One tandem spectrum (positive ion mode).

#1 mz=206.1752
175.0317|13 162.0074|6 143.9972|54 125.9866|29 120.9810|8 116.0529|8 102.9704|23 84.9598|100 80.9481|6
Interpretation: Not annotated. Elutes at 52 s.

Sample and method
Sample origin: Mus musculus
Acquired on: Q Exactive
Sample metadata: material: blood plasma; time: 10 weeks
Dataset: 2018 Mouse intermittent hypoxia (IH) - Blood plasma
Keywords: intermittent hypoxia, Blood plasma
Repository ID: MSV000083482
